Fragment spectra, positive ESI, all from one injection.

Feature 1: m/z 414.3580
**MAJOR (over 10%)** 414.3572 [precursor], 310.2803, 309.2793 [C20H37O2+], 284.2682, 283.2652 [C18H35O2+], 132.1021 [C6H14NO2+], 114.0898 [C6H12NO+]
**MINOR (up to 10%)** 371.1565
-> Ion formula C24H48NO4+; adduct and structure open. Likely class: Fatty Acyls. Estimated probability 1.00. Retention time: 495 s.

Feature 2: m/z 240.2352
**MAJOR (over 10%)** 240.2320 [precursor], 183.1721 [C12H23O+], 109.1006 [C8H13+], 95.0848 [C7H11+]
**MINOR (up to 10%)** 159.0486, 156.1420, 126.9804
-> Ion formula C15H30NO+; adduct and structure open. Estimated probability 0.91. Retention time: 376 s.

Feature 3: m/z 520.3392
**MAJOR (over 10%)** 520.3383 [precursor], 185.0757, 184.0736, 104.1070 [C5H14NO+]
**MINOR (up to 10%)** 502.3242 [C26H49NO6P+], 337.2784, 258.1097, 124.9978
-> Level 3: LPC 18:2 | C26H50NO7P | [M+H]+. Retention time: 454 s.

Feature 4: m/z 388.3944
**MAJOR (over 10%)** 388.3953 [precursor], 297.3327, 296.3309 [C20H42N+]
**MINOR (up to 10%)** 298.3374, 251.0455, 91.0536 [C7H7+]
-> N-Benzyldimethylstearyl ammonium, CCCCCCCCCCCCCCCCCC[N+](C)(C)Cc1ccccc1 or a close isomer (C27H50N, [M]+). Likely class: Benzene and substituted derivatives. Estimated probability 0.92. Retention time: 593 s.
Chance of each structure for C27H50N [M]+: 0.92 N-Benzyldimethylstearyl ammonium, CCCCCCCCCCCCCCCCCC[N+](C)(C)Cc1ccccc1; 0.08 other

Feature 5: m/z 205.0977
**MAJOR (over 10%)** 188.0697 [C11H10NO2+], 170.0603 [C11H8NO+], 159.0927 [C10H11N2+ tryptophan immonium], 147.0636, 146.0598 [C9H8NO+], 144.0802 [C10H10N+], 143.0727, 142.0644 [C10H8N+], 132.0811 [C9H10N+ (piece *Cc1c[nH]c2ccccc12)], 130.0649 [C9H8N+ indolylmethyl (quinolinium)], 118.0653 [C8H8N+ (piece *c1c[nH]c2ccccc12)], 117.0568, 115.0546 [C9H7+]
**MINOR (up to 10%)** 91.0535 [C7H7+]
-> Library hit: Tryptophan; C11H12N2O2; [M+H]+; NC(Cc1c[nH]c2ccccc12)C(=O)O. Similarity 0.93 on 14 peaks. Retention time: 167 s.

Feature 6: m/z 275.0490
**MAJOR (over 10%)** 275.0488 [precursor], 226.0733, 211.0879 [C13H11N2O+], 195.0918 [C13H11N2+ (piece *c1ccc2[nH]c(-c3ccccc3)nc2c1)], 194.0847
**MINOR (up to 10%)** 227.0727, 210.0745, 193.0795
-> Putatively Ensulizole (C13H10N2O3S, [M+H]+): O=S(=O)(O)c1ccc2[nH]c(-c3ccccc3)nc2c1. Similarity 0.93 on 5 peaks. Retention time: 190 s.

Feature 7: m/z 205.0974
**MAJOR (over 10%)** 188.0704 [C11H10NO2+], 170.0590 [C11H8NO+], 159.0932 [C10H11N2+ tryptophan immonium], 146.0596 [C9H8NO+], 144.0797 [C10H10N+], 143.0732, 142.0652 [C10H8N+], 132.0803 [C9H10N+ (piece *Cc1c[nH]c2ccccc12)], 130.0643 [C9H8N+ indolylmethyl (quinolinium)], 119.0694, 118.0650 [C8H8N+ (piece *c1c[nH]c2ccccc12)], 117.0569, 115.0540 [C9H7+]
**MINOR (up to 10%)** 147.0618
-> [M+H]+, C11H12N2O2, c1ccc2c(CC(N)C(=O)O)c[nH]c2c1, Tryptophan [level 2]. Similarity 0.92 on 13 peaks. Retention time: 164 s.

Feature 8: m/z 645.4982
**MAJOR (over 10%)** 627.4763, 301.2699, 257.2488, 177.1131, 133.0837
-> No confident match or formula. Retention time: 520 s.

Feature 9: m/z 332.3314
**MAJOR (over 10%)** 332.3312 [precursor], 241.2717, 240.2687 [C16H34N+], 91.0532 [C7H7+]
**MINOR (up to 10%)** 312.3246
-> Benzyl-dimethyl-tetradecylammonium, CCCCCCCCCCCCCC[N+](C)(C)Cc1ccccc1 or a close isomer (C23H42N, [M]+). Estimated probability 0.97. Retention time: 502 s.
Chance of each structure for C23H42N [M]+: 0.97 Benzyl-dimethyl-tetradecylammonium, CCCCCCCCCCCCCC[N+](C)(C)Cc1ccccc1; 0.03 other

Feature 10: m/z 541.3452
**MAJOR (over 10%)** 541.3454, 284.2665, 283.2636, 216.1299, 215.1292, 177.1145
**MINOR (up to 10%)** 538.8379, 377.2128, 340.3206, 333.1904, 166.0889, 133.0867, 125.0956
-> Unknown. Retention time: 531 s.

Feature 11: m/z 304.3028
**MAJOR (over 10%)** 304.3010 [precursor], 213.2406, 212.2377 [C14H30N+], 91.0540 [C7H7+]
-> Benzododecinium, CCCCCCCCCCCC[N+](C)(C)Cc1ccccc1 or a close isomer (C21H38N, [M]+). Estimated probability 0.97. Retention time: 462 s.
Chance of each structure for C21H38N [M]+: 0.97 Benzododecinium, CCCCCCCCCCCC[N+](C)(C)Cc1ccccc1; 0.03 other

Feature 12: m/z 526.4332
**MAJOR (over 10%)** 524.3894, 328.2034, 327.2028 [C14H31O8+], 315.2810, 239.1504 [C10H23O6+], 184.2168, 183.2093 [C13H27+], 177.1113, 133.0862
**MINOR (up to 10%)** 465.3853, 271.2628 [C17H35O2+], 221.1384, 178.1147, 134.0881
-> C27H60NO8+; most likely C27H56O8 as [M+NH4]+. No structure assigned. Estimated probability 0.97. Retention time: 552 s.
Chance of each structure for C27H56O8 [M+NH4]+: 0.23 CCCCCCCCCCCCCOCCOCCOCCOCCOCCOCCOCCO; 0.15 CC(C)CCCCCCCCCCOCCOCCOCCOCCOCCOCCOCCO; 0.62 other

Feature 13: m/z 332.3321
**MAJOR (over 10%)** 332.3310 [precursor], 241.2711, 240.2689 [C16H34N+], 91.0534 [C7H7+]
-> Benzyl-dimethyl-tetradecylammonium, CCCCCCCCCCCCCC[N+](C)(C)Cc1ccccc1 or a close isomer (C23H42N, [M]+). Estimated probability 0.97. Retention time: 505 s.
Chance of each structure for C23H42N [M]+: 0.97 Benzyl-dimethyl-tetradecylammonium, CCCCCCCCCCCCCC[N+](C)(C)Cc1ccccc1; 0.03 other

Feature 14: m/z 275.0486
**MAJOR (over 10%)** 275.0486 [precursor], 226.0745, 195.0909 [C13H11N2+ (piece *c1ccc2[nH]c(-c3ccccc3)nc2c1)], 194.0838
**MINOR (up to 10%)** 227.0761, 211.0849 [C13H11N2O+], 210.0748, 193.0754 [C13H9N2+ (piece *c1ccc2[nH]c(-c3ccccc3)nc2c1)]
-> C13H10N2O3S, seen as [M+H]+. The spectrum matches Ensulizole, O=S(=O)(O)c1ccc2[nH]c(-c3ccccc3)nc2c1 (MSI level 2). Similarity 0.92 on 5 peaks. Retention time: 189 s.

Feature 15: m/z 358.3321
**MAJOR (over 10%)** 270.2503, 269.2473 [C17H33O2+]
**MINOR (up to 10%)** 358.3305 [precursor], 297.2968, 296.2920 [C19H38NO+]
-> Ion formula C21H44NO3+; adduct and structure open. Estimated probability 0.99. Retention time: 476 s.

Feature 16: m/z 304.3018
**MAJOR (over 10%)** 304.2997 [precursor], 213.2412, 212.2377 [C14H30N+], 91.0538 [C7H7+]
**MINOR (up to 10%)** 92.0568
-> Benzododecinium, CCCCCCCCCCCC[N+](C)(C)Cc1ccccc1 or a close isomer (C21H38N, [M]+). Likely class: Benzene and substituted derivatives. Estimated probability 0.97. Retention time: 463 s.
Chance of each structure for C21H38N [M]+: 0.97 Benzododecinium, CCCCCCCCCCCC[N+](C)(C)Cc1ccccc1; 0.03 other

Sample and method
Organism listed for the study: Homo sapiens
Instrument: maXis
Material: child mattress dust
Health: no asthma
Project: Mattress Dust
Keywords: asthma
